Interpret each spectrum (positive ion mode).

add_spectrum(spectrum_id="F1", selected_ion_mz=425.3052, precursor_charge="1+", mass_to_charge=np.array([425.3055, 407.2944, 283.1694, 265.1589, 255.1746, 173.0962, 123.1169, 107.0857, 95.0856, 83.0856, 81.0700, 71.0493, 69.0700, 57.0702]), int=np.array([100, 39, 25, 15, 20, 44, 15, 17, 31, 35, 20, 31, 85, 16]), ion=["C28H41O3+ precursor", "C28H39O2+ (loss of H2O)", "C19H23O2+", "C19H21O+", "C18H23O+", "C12H13O+", "C9H15+", "C8H11+", "C7H11+", "C6H11+", "C6H9+", "C4H7O+", "C5H9+", "C4H9+"])
Result: The ion is C28H41O3+. Class: Steroids and steroid derivatives. Observed at 7.2 min.

add_spectrum(spectrum_id="F2", selected_ion_mz=353.2686, precursor_charge="1+", mass_to_charge=np.array([353.2685, 261.2215, 243.2108, 173.1326, 149.1326, 135.1169, 123.1169, 121.1012, 109.1012, 107.0856, 95.0856, 93.0700, 81.0699, 67.0544]), int=np.array([31, 100, 27, 18, 24, 28, 27, 29, 36, 24, 48, 24, 55, 35]), ion=["C21H37O4+ precursor", "C18H29O+ (loss of C3H8O3)", "C18H27+", "C13H17+", "C11H17+", "C10H15+", "C9H15+", "C9H13+", "C8H13+", "C8H11+", "C7H11+", "C7H9+", "C6H9+", "C5H7+"])
Result: [M+H]+ of MG 18:3, C21H36O4. Observed at 7.1 min.

add_spectrum(spectrum_id="F3", selected_ion_mz=359.2196, precursor_charge="1+", mass_to_charge=np.array([359.2159, 341.2309, 340.2271, 317.1788, 300.2016, 299.1982, 215.1109, 214.1074, 207.0990, 177.0887, 170.1176, 163.1481, 145.1013, 121.0649]), int=np.array([31, 7, 19, 5, 13, 100, 5, 34, 5, 11, 14, 5, 4, 5]), ion=["C20H32NaO4+ precursor", "", "", "", "", "C18H28NaO2+ (loss of C2H4O2)", "", "", "C10H16NaO3+", "C9H14NaO2+", "", "C12H19+", "C11H13+", "C8H9O+"])
Result: Likely formula C20H32O4 ([M+Na]+, ion C20H32NaO4+). Observed at 7.1 min.

add_spectrum(spectrum_id="F4", selected_ion_mz=475.3053, precursor_charge="1+", mass_to_charge=np.array([457.2957, 331.2269, 313.2163, 243.1381, 215.1432, 207.1018, 189.0912, 179.1068, 127.0755, 125.1327, 83.0856, 81.0700, 69.0700, 57.0702]), int=np.array([30, 27, 33, 34, 21, 17, 31, 32, 35, 20, 37, 22, 100, 21]), ion=["C28H41O5+ (loss of H2O)", "C21H31O3+", "C21H29O2+", "C16H19O2+", "C15H19O+", "C12H15O3+", "C12H13O2+", "C11H15O2+", "C7H11O2+", "C9H17+", "C6H11+", "C6H9+", "C5H9+", "C4H9+"])
Result: The ion is C28H43O6+. Class: Prenol lipids. Observed at 7.2 min.

add_spectrum(spectrum_id="F5", selected_ion_mz=497.2876, precursor_charge="1+", mass_to_charge=np.array([497.2874, 412.2458, 372.2224, 371.2192, 353.2084]), int=np.array([100, 2, 3, 27, 3]), ion=["C28H42NaO6+ precursor", "", "", "C21H32NaO4+", "C21H30NaO3+"])
Result: Likely formula C28H42O6 ([M+Na]+, ion C28H42NaO6+). Observed at 7.2 min.

add_spectrum(spectrum_id="F6", selected_ion_mz=634.4528, precursor_charge="1+", mass_to_charge=np.array([634.4541, 617.4255, 291.2320, 247.2058, 177.1123, 165.0912, 147.0806, 133.0860, 121.0649, 89.0598, 87.0441, 85.1012, 71.0857, 57.0702]), int=np.array([9, 15, 29, 23, 22, 12, 8, 71, 16, 100, 17, 23, 36, 15]), ion=["C33H64NO10+ precursor", "C33H61O10+ (loss of NH3)", "C19H31O2+", "C17H27O+", "C8H17O4+", "C10H13O2+", "C10H11O+", "C6H13O3+", "C8H9O+", "C4H9O2+", "C4H7O2+", "C6H13+", "C5H11+", "C4H9+"])
Result: [M+NH4]+ of Nonoxynol-9 (C33H60O10); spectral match. CCCCCCCCCc1ccc(OCCOCCOCCOCCOCCOCCOCCOCCOCCO)cc1. Class: Phenol ethers. Observed at 7.1 min.

add_spectrum(spectrum_id="F7", selected_ion_mz=594.4002, precursor_charge="1+", mass_to_charge=np.array([310.2095, 309.2060, 253.1435, 235.1329, 191.1068, 175.1329, 175.1118, 173.0962, 135.0805, 119.0703, 101.0962, 101.0598]), int=np.array([11, 100, 13, 5, 9, 5, 6, 36, 75, 5, 6, 9]), ion=["", "C18H29O4+", "C14H21O4+", "C14H19O3+", "C12H15O2+", "C9H19O3+", "C12H15O+", "C12H13O+", "C9H11O+", "C5H11O3+", "C6H13O+", "C5H9O2+"])
Result: Likely formula C33H52O8 ([M+NH4]+, ion C33H56NO8+). Class: Benzene and substituted derivatives. Observed at 7.1 min.
Ranked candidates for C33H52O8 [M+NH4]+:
- CCCCOCCOCC(O)COc1ccc(C(C)(C)c2ccc(OCC(O)COCCOCCCC)cc2)cc1 (in silico) 21%
- not listed 79%

add_spectrum(spectrum_id="F8", selected_ion_mz=331.2267, precursor_charge="1+", mass_to_charge=np.array([331.2271, 313.2162, 295.2057, 191.1795, 189.1639, 141.0547, 135.1169, 123.0441, 121.1013, 109.1012, 107.0855, 95.0856, 95.0492, 81.0699]), int=np.array([73, 57, 40, 44, 27, 44, 39, 39, 33, 100, 25, 30, 40, 26]), ion=["C21H31O3+ precursor", "C21H29O2+ (loss of H2O)", "C21H27O+ (loss of 2 H2O)", "C14H23+", "C14H21+", "C7H9O3+", "C10H15+", "C7H7O2+", "C9H13+", "C8H13+", "C8H11+", "C7H11+", "C6H7O+", "C6H9+"])
Result: Likely formula C21H30O3 ([M+H]+, ion C21H31O3+). Class: Prenol lipids. Observed at 7.0 min.

add_spectrum(spectrum_id="F9", selected_ion_mz=678.4783, precursor_charge="1+", mass_to_charge=np.array([661.4523, 291.2320, 247.2058, 177.1124, 165.0911, 147.0805, 133.0860, 131.0704, 121.0649, 89.0598, 87.0441, 85.1012, 71.0856, 57.0702]), int=np.array([8, 26, 21, 23, 9, 9, 68, 10, 13, 100, 22, 22, 37, 15]), ion=["C35H65O11+ (loss of NH3)", "C19H31O2+", "C17H27O+", "C8H17O4+", "C10H13O2+", "C10H11O+", "C6H13O3+", "C6H11O3+", "C8H9O+", "C4H9O2+", "C4H7O2+", "C6H13+", "C5H11+", "C4H9+"])
Result: The ion is C35H68NO11+. Class: Phenol ethers. Observed at 7.0 min.

add_spectrum(spectrum_id="F10", selected_ion_mz=377.3205, precursor_charge="1+", mass_to_charge=np.array([377.3207, 253.1952, 252.1863, 251.1793, 159.1172, 157.1015, 125.1327, 95.0856, 89.0597, 83.0856, 81.0700, 71.0857, 69.0700, 57.0702]), int=np.array([100, 10, 12, 17, 10, 21, 11, 10, 10, 27, 18, 14, 86, 26]), ion=["C28H41+ precursor", "C19H25+", "", "C19H23+", "C12H15+", "C12H13+", "C9H17+", "C7H11+", "", "C6H11+", "C6H9+", "C5H11+", "C5H9+", "C4H9+"])
Result: The ion is C28H41+. Class: Steroids and steroid derivatives. Observed at 7.3 min.

add_spectrum(spectrum_id="F11", selected_ion_mz=335.2581, precursor_charge="1+", mass_to_charge=np.array([335.2581, 135.1170, 123.1169, 121.1013, 109.1013, 107.0856, 95.0856, 93.0700, 81.0700, 79.0543, 69.0700, 67.0544, 57.0339, 55.0546]), int=np.array([100, 9, 8, 15, 21, 14, 43, 22, 42, 14, 13, 35, 11, 8]), ion=["C21H35O3+ precursor", "C10H15+", "C9H15+", "C9H13+", "C8H13+", "C8H11+", "C7H11+", "C7H9+", "C6H9+", "C6H7+", "C5H9+", "C5H7+", "C3H5O+", "C4H7+"])
Result: The ion is C21H35O3+. Observed at 7.1 min.

add_spectrum(spectrum_id="F12", selected_ion_mz=382.2378, precursor_charge="1+", mass_to_charge=np.array([382.2374, 340.1906, 338.2114, 314.1751, 302.1749, 296.1645, 281.1901, 279.1745, 270.1490, 258.1489, 239.1795, 199.1482, 98.0237, 81.0699]), int=np.array([100, 9, 15, 20, 12, 9, 7, 6, 9, 6, 15, 8, 9, 10]), ion=["C24H32NO3+ precursor", "C21H26NO3+ (loss of C3H6)", "C22H28NO2+ (loss of C2H4O)", "C19H24NO3+ (loss of C5H8)", "C18H24NO3+ (loss of C6H8)", "C19H22NO2+ (loss of C5H10O)", "C20H25O+", "C20H23O+", "C17H20NO2+", "C16H20NO2+", "C18H23+", "C15H19+", "C4H4NO2+", "C6H9+"])
Result: The ion is C24H32NO3+. Observed at 7.3 min.

add_spectrum(spectrum_id="F13", selected_ion_mz=435.2527, precursor_charge="1+", mass_to_charge=np.array([435.2537, 417.2422, 363.1953, 340.3210, 339.1590, 283.2630, 246.1336, 171.0805, 145.0648, 137.0963, 123.1169, 123.0806, 119.0856, 95.0855]), int=np.array([100, 30, 38, 27, 99, 27, 26, 26, 48, 53, 35, 40, 57, 36]), ion=["C28H35O4+ precursor", "C28H33O3+ (loss of H2O)", "C24H27O3+ (loss of C4H8O)", "", "C21H23O4+ (loss of C7H12)", "", "", "C12H11O+", "C10H9O+", "C9H13O+", "C9H15+", "C8H11O+", "C9H11+", "C7H11+"])
Result: The ion is C28H35O4+. Observed at 7.0 min.

add_spectrum(spectrum_id="F14", selected_ion_mz=416.2798, precursor_charge="1+", mass_to_charge=np.array([416.2749, 399.2726, 398.2686, 397.2930, 380.2587, 344.2218, 326.2115, 215.1108, 214.1075, 200.0919, 170.1177, 168.1021, 161.1326, 156.1020]), int=np.array([13, 18, 100, 10, 20, 15, 13, 11, 29, 74, 11, 23, 13, 23]), ion=["C25H38NO4+ precursor", "", "C25H36NO3+ (loss of H2O)", "", "C25H34NO2+ (loss of 2 H2O)", "C21H30NO3+ (loss of C4H8O)", "C21H28NO2+ (loss of C4H10O2)", "", "C10H16NO4+", "C9H14NO4+", "C9H16NO2+", "C9H14NO2+", "C12H17+", "C8H14NO2+"])
Result: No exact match. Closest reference: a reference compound, CCC(C)c1c(O)c(C(=O)C2C3C(C)CC(C)CC3C=CC2C2(C)OC2C)c(O)n1C ([M+H]+ 430.2952), shifted by -14.0157 (-CH2). 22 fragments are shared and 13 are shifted. Ion C25H38NO4+, neutral C25H37NO4. Suggests one CH2 fewer (demethylated form or lower homolog). Treat the relationship as a lead only. Observed at 7.3 min.

add_spectrum(spectrum_id="F15", selected_ion_mz=640.4163, precursor_charge="1+", mass_to_charge=np.array([640.4195, 527.3334, 427.2806, 314.1963, 228.1596, 215.1474, 214.1440, 210.1491, 197.1371, 196.1334, 186.1490, 100.1121, 86.0965]), int=np.array([6, 10, 7, 15, 8, 4, 66, 15, 6, 100, 24, 7, 45]), ion=["C33H58N3O9+ precursor", "C27H47N2O8+", "C22H39N2O6+", "C16H28NO5+", "", "", "C11H20NO3+", "", "", "C11H18NO2+", "C10H20NO2+", "", "C5H12N+"])
Result: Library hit: Enniatin B; C33H57N3O9; [M+H]+; O=C1C(C(C)C)OC(=O)C(C(C)C)N(C)C(=O)C(C(C)C)OC(=O)C(C(C)C)N(C)C(=O)C(C(C)C)OC(=O)C(C(C)C)N1C. (Organic acids and derivatives / Peptidomimetics). Observed at 7.4 min.

add_spectrum(spectrum_id="F16", selected_ion_mz=354.2639, precursor_charge="1+", mass_to_charge=np.array([277.2163, 261.2215, 217.1952, 163.1482, 149.1326, 147.1170, 123.1169, 121.1012, 109.1013, 107.0856, 95.0856, 93.0700, 81.0700, 67.0544]), int=np.array([100, 42, 28, 28, 29, 29, 71, 40, 39, 34, 49, 50, 90, 79]), ion=["C18H29O2+ (loss of C2H7NO2)", "C18H29O+ (loss of C2H7NO3)", "C16H25+", "C12H19+", "C11H17+", "C11H15+", "C9H15+", "C9H13+", "C8H13+", "C8H11+", "C7H11+", "C7H9+", "C6H9+", "C5H7+"])
Result: The ion is C20H36NO4+. Observed at 7.1 min.

add_spectrum(spectrum_id="F17", selected_ion_mz=345.2425, precursor_charge="1+", mass_to_charge=np.array([345.2426, 327.2319, 313.2160, 295.2056, 191.1796, 189.1639, 155.0703, 135.1169, 125.0598, 123.0441, 121.1012, 109.1013, 95.0856, 95.0492]), int=np.array([59, 32, 23, 40, 46, 33, 67, 35, 22, 75, 29, 100, 26, 87]), ion=["C22H33O3+ precursor", "C22H31O2+ (loss of H2O)", "C21H29O2+ (loss of CH4O)", "C21H27O+ (loss of CH6O2)", "C14H23+", "C14H21+", "C8H11O3+", "C10H15+", "C7H9O2+", "C7H7O2+", "C9H13+", "C8H13+", "C7H11+", "C6H7O+"])
Result: The ion is C22H33O3+. Class: Prenol lipids. Observed at 7.1 min.

add_spectrum(spectrum_id="F18", selected_ion_mz=178.1228, precursor_charge="1+", mass_to_charge=np.array([178.1227, 161.0597, 160.0754, 160.0394, 151.0392, 138.0551, 137.0596, 133.0648, 119.0493, 105.0700, 95.0492, 91.0543, 88.0216, 58.0654]), int=np.array([100, 15, 5, 6, 4, 5, 6, 8, 32, 6, 6, 6, 6, 13]), ion=["C11H16NO+ precursor", "", "", "", "", "", "", "C9H9O+ (loss of C2H7N)", "C8H7O+ (loss of C3H9N)", "C8H9+ (loss of C3H7NO)", "C6H7O+ (loss of C5H9N)", "C7H7+ (loss of C4H9NO)", "", "C3H8N+"])
Result: The ion is C11H16NO+. Observed at 7.2 min.
Ranked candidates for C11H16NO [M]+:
- (2-formylphenyl)methyl-trimethylazanium, C[N+](C)(C)Cc1ccccc1C=O 25%
- trimethyl(phenacyl)azanium, C[N+](C)(C)CC(=O)c1ccccc1 4%
- (3-formylphenyl)methyl-trimethylazanium, C[N+](C)(C)Cc1cccc(C=O)c1 3%
- not listed 68%

add_spectrum(spectrum_id="F19", selected_ion_mz=540.4265, precursor_charge="1+", mass_to_charge=np.array([540.4263, 366.3364, 341.3242, 340.3210, 284.2669, 283.2633, 123.1169, 102.0914, 84.0808, 81.0700, 62.0603]), int=np.array([71, 4, 11, 100, 4, 41, 37, 25, 5, 11, 4]), ion=["C31H58NO6+ precursor", "C23H44NO2+", "", "C21H42NO2+", "", "C18H35O2+", "C9H15+", "C5H12NO+", "C5H10N+", "C6H9+", "C2H8NO+"])
Result: The ion is C31H58NO6+. Class: Fatty Acyls. Observed at 7.4 min.

add_spectrum(spectrum_id="F20", selected_ion_mz=544.3640, precursor_charge="1+", mass_to_charge=np.array([377.3200, 187.1118, 175.1119, 173.0963, 157.1013, 134.0449, 109.1013, 107.0856, 95.0856, 93.0700, 88.0394, 83.0855, 81.0700, 69.0700]), int=np.array([35, 22, 60, 48, 39, 100, 20, 41, 26, 21, 31, 23, 29, 57]), ion=["C28H41+", "C13H15O+", "C12H15O+", "C12H13O+", "C12H13+", "C4H8NO4+", "C8H13+", "C8H11+", "C7H11+", "C7H9+", "C3H6NO2+", "C6H11+", "C6H9+", "C5H9+"])
Result: Likely formula C32H49NO6 ([M+H]+, ion C32H50NO6+). Observed at 7.2 min.

add_spectrum(spectrum_id="F21", selected_ion_mz=722.5049, precursor_charge="1+", mass_to_charge=np.array([306.2793, 291.2318, 247.2057, 177.1122, 147.0805, 133.0860, 131.0703, 121.0648, 102.0914, 89.0597, 87.0441, 85.1012, 71.0856, 57.0702]), int=np.array([8, 27, 20, 21, 8, 67, 10, 12, 7, 100, 25, 24, 39, 15]), ion=["C20H36NO+", "C19H31O2+", "C17H27O+", "C8H17O4+", "C10H11O+", "C6H13O3+", "C6H11O3+", "C8H9O+", "", "C4H9O2+", "C4H7O2+", "C6H13+", "C5H11+", "C4H9+"])
Result: The ion is C37H72NO12+. Class: Phenol ethers. Observed at 7.0 min.

add_spectrum(spectrum_id="F22", selected_ion_mz=427.3208, precursor_charge="1+", mass_to_charge=np.array([427.3210, 409.3105, 285.1852, 165.0912, 147.0805, 125.1326, 119.0857, 107.0856, 105.0700, 95.0856, 83.0856, 81.0700, 69.0700, 57.0702]), int=np.array([72, 18, 12, 11, 12, 14, 12, 14, 12, 15, 34, 21, 100, 19]), ion=["C28H43O3+ precursor", "C28H41O2+ (loss of H2O)", "", "", "C10H11O+", "", "C9H11+", "C8H11+", "C8H9+", "C7H11+", "C6H11+", "C6H9+", "C5H9+", "C4H9+"])
Result: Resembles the [M+H]+ spectrum of Ergosterol peroxide (CC(C)C(C)C=CC(C)C1CCC2C1(C)CCC1C23C=CC2(CC(O)CCC12C)OO3, m/z 429.3363); the precursor differs by -H2. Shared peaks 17, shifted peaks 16. That gives C28H42O3 ([M+H]+). The scaffold is a hypothesis. Observed at 7.3 min.

add_spectrum(spectrum_id="F23", selected_ion_mz=372.2533, precursor_charge="1+", mass_to_charge=np.array([372.2528, 354.2426, 229.1952, 217.1951, 196.0970, 178.0864, 177.1639, 161.1325, 156.0656, 152.0707, 147.0653, 129.0547, 121.0285, 84.0445]), int=np.array([100, 11, 23, 15, 85, 33, 10, 11, 11, 13, 21, 16, 9, 16]), ion=["C23H34NO3+ precursor", "C23H32NO2+ (loss of H2O)", "C17H25+", "C16H25+", "C10H14NO3+", "C10H12NO2+", "C13H21+", "C12H17+", "C7H10NO3+", "C8H10NO2+", "", "C6H9O3+", "C7H5O2+", "C4H6NO+"])
Result: Likely formula C23H33NO3 ([M+H]+, ion C23H34NO3+). Observed at 7.3 min.

add_spectrum(spectrum_id="F24", selected_ion_mz=375.3048, precursor_charge="1+", mass_to_charge=np.array([375.3042, 251.1792, 250.1710, 249.1639, 235.1481, 223.1482, 211.1481, 209.1325, 195.1170, 157.1012, 95.0856, 83.0855, 69.0700, 57.0702]), int=np.array([100, 17, 18, 28, 7, 8, 4, 7, 5, 9, 3, 10, 38, 6]), ion=["C28H39+ precursor", "C19H23+", "C19H22+•", "C19H21+", "C18H19+", "C17H19+", "C16H19+", "C16H17+", "C15H15+", "C12H13+", "C7H11+", "C6H11+", "C5H9+", "C4H9+"])
Result: The ion is C28H39+. Observed at 7.0 min.

add_spectrum(spectrum_id="F25", selected_ion_mz=512.3737, precursor_charge="1+", mass_to_charge=np.array([512.3737, 219.1211, 218.1177, 190.0864, 69.0700]), int=np.array([51, 7, 100, 5, 6]), ion=["C32H50NO4+ precursor", "", "C13H16NO2+", "C11H12NO2+", "C5H9+"])
Result: The ion is best explained as C32H50NO4+. Observed at 7.3 min.

add_spectrum(spectrum_id="F26", selected_ion_mz=662.3983, precursor_charge="1+", mass_to_charge=np.array([662.3984, 549.3148, 535.2996, 449.2607, 354.1886, 350.1934, 337.1821, 336.1781, 308.1473, 236.1255, 232.1310, 218.1152, 196.1334, 184.0733]), int=np.array([100, 5, 1, 2, 1, 3, 1, 12, 1, 1, 1, 3, 1, 2]), ion=["C33H57N3NaO9+ precursor", "C27H46N2NaO8+", "C26H44N2NaO8+", "", "C16H29NNaO6+", "", "", "C16H27NNaO5+", "C14H23NNaO5+", "C11H19NNaO3+", "C12H19NNaO2+", "C11H17NNaO2+", "C11H18NO2+", "C10H11NNaO+"])
Result: Likely formula C33H57N3O9 ([M+Na]+, ion C33H57N3NaO9+). Class: Peptidomimetics. Observed at 7.4 min.
Ranked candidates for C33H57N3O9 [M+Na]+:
- Enniatin B, CC(C)C1OC(=O)C(C(C)C)N(C)C(=O)C(C(C)C)OC(=O)C(C(C)C)N(C)C(=O)C(C(C)C)OC(=O)C(C(C)C)N(C)C1=O 30%
- CCC(C)C1OC(=O)C(C(C)C)N(C)C(=O)C(C(C)C)OC(=O)C(C(C)C)N(C)C(=O)C(C(C)C)OC(=O)C(C(C)C)NC1=O 7%
- CCC(C)C1OC(=O)C(C(C)C)N(C)C(=O)C(C(C)C)OC(=O)C(C(C)C)NC(=O)C(C(C)C)OC(=O)C(C(C)C)N(C)C1=O 7%
- CCC(C)C1OC(=O)C(C(C)C)N(C)C(=O)C(C(C)C)OC(=O)C(C(C)C)N(C)C(=O)C(C(C)C)OC(=O)C(CC)N(C)C1=O (in silico) 3%
- not listed 53%

add_spectrum(spectrum_id="F27", selected_ion_mz=340.2845, precursor_charge="1+", mass_to_charge=np.array([340.2847, 298.2742, 283.2635, 280.2637, 263.2371, 142.1592, 109.1013, 102.0915, 97.1013, 95.0856, 83.0856, 81.0700, 69.0700, 60.0447]), int=np.array([100, 16, 5, 8, 6, 8, 5, 5, 9, 7, 11, 7, 9, 24]), ion=["C20H38NO3+ precursor", "C18H36NO2+ (loss of C2H2O)", "C18H35O2+ (loss of C2H3NO)", "C18H34NO+ (loss of C2H4O2)", "C18H31O+ (loss of C2H7NO2)", "C9H20N+", "C8H13+", "C5H12NO+", "C7H13+", "C7H11+", "C6H11+", "C6H9+", "C5H9+", "C2H6NO+"])
Result: Likely formula C20H37NO3 ([M+H]+, ion C20H38NO3+). Class: Fatty Acyls. Observed at 7.4 min.

add_spectrum(spectrum_id="F28", selected_ion_mz=279.2320, precursor_charge="1+", mass_to_charge=np.array([279.2315, 261.2214, 233.2265, 149.0234, 135.1169, 121.1013, 109.1013, 107.0856, 95.0856, 93.0700, 83.0856, 81.0700, 69.0700, 67.0544]), int=np.array([49, 36, 58, 54, 73, 92, 53, 60, 100, 62, 55, 94, 42, 56]), ion=["C18H31O2+ precursor", "C18H29O+ (loss of H2O)", "C17H29+ (loss of CH2O2)", "", "C10H15+", "C9H13+", "C8H13+", "C8H11+", "C7H11+", "C7H9+", "C6H11+", "C6H9+", "C5H9+", "C5H7+"])
Result: The ion is C18H31O2+. Class: Fatty Acyls. Possibly formed in the source. Observed at 7.1 min.

add_spectrum(spectrum_id="F29", selected_ion_mz=332.1864, precursor_charge="1+", mass_to_charge=np.array([332.1857, 314.1752, 304.1907, 189.1276, 188.0555, 170.0448, 163.1482, 161.1326, 152.0343, 147.1169, 144.0656, 107.0856, 102.0550, 84.0445]), int=np.array([100, 18, 51, 12, 76, 27, 82, 11, 38, 13, 14, 12, 19, 15]), ion=["C19H26NO4+ precursor", "C19H24NO3+ (loss of H2O)", "C18H26NO3+ (loss of CO)", "C13H17O+", "", "C7H8NO4+", "C12H19+", "C12H17+", "C7H6NO3+", "C11H15+", "C6H10NO3+", "C8H11+", "C4H8NO2+", "C4H6NO+"])
Result: The ion is C19H26NO4+. Observed at 7.3 min.

add_spectrum(spectrum_id="F30", selected_ion_mz=526.4946, precursor_charge="1+", mass_to_charge=np.array([526.4943, 326.3054, 185.1731, 184.1697, 127.1118]), int=np.array([99, 7, 6, 100, 5]), ion=["C31H64N3O3+ precursor", "C20H40NO2+", "", "C11H22NO+", "C8H15O+"])
Result: Likely formula C31H63N3O3 ([M+H]+, ion C31H64N3O3+). Observed at 7.2 min.
Ranked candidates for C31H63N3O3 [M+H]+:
- CCCCCCCC(=O)NCCCNCCCCNC(=O)CCCCCCCCCCCCCCCO (in silico) 6%
- CCCCCCCCCCCCCC(O)CC(=O)NCCCCNCCCNC(=O)CCCCCCC (in silico) 4%
- not listed 90%

add_spectrum(spectrum_id="F31", selected_ion_mz=512.4786, precursor_charge="1+", mass_to_charge=np.array([512.4788, 326.3053, 171.1575, 170.1540, 113.0961]), int=np.array([100, 6, 5, 96, 4]), ion=["C30H62N3O3+ precursor", "C20H40NO2+", "", "C10H20NO+", "C7H13O+"])
Result: Ion formula probably C30H62N3O3+. Observed at 7.0 min.

add_spectrum(spectrum_id="F32", selected_ion_mz=584.4524, precursor_charge="1+", mass_to_charge=np.array([584.4523, 366.3363, 341.3242, 340.3209, 283.2632, 145.0496, 123.1169, 102.0914, 84.0808, 81.0700]), int=np.array([52, 4, 12, 100, 41, 9, 27, 25, 6, 10]), ion=["C33H62NO7+ precursor", "C23H44NO2+", "", "C21H42NO2+", "C18H35O2+", "C6H9O4+", "C9H15+", "C5H12NO+", "C5H10N+", "C6H9+"])
Result: Likely formula C33H61NO7 ([M+H]+, ion C33H62NO7+). Class: Fatty Acyls. Observed at 7.4 min.
Ranked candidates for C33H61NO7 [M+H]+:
- CCCCCCCCCCCCCCCC(=O)OCCN1C(C)(C)CC(OC(=O)CCC(=O)OCCO)CC1(C)C (in silico) 19%
- not listed 81%

add_spectrum(spectrum_id="F33", selected_ion_mz=657.4431, precursor_charge="1+", mass_to_charge=np.array([641.4191, 640.4163, 527.3333, 427.2801, 314.1963, 228.1595, 215.1474, 214.1439, 210.1490, 197.1368, 196.1334, 186.1490, 100.1121, 86.0965]), int=np.array([7, 31, 9, 6, 16, 7, 4, 62, 13, 6, 100, 20, 5, 32]), ion=["", "C33H58N3O9+ (loss of NH3)", "C27H47N2O8+", "C22H39N2O6+", "C16H28NO5+", "C12H22NO3+", "", "C11H20NO3+", "C12H20NO2+", "", "C11H18NO2+", "C10H20NO2+", "C6H14N+", "C5H12N+"])
Result: Enniatin B, C33H57N3O9, [M+NH4]+, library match (level 2). SMILES CC(C)C1OC(=O)C(C(C)C)N(C)C(=O)C(C(C)C)OC(=O)C(C(C)C)N(C)C(=O)C(C(C)C)OC(=O)C(C(C)C)N(C)C1=O Regioisomers cannot be ruled out by MS2. Class: Organic acids and derivatives > Peptidomimetics. Observed at 7.4 min.

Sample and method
Species: Alternaria
Acquired on: Q Exactive
Run details: time: 3 weeks; method: C18 reverse phase, positive ESI, Q Exactive; material: fungal culture extract; extract: ethyl acetate
Study: Chemical and Genetic Fungal Diversity
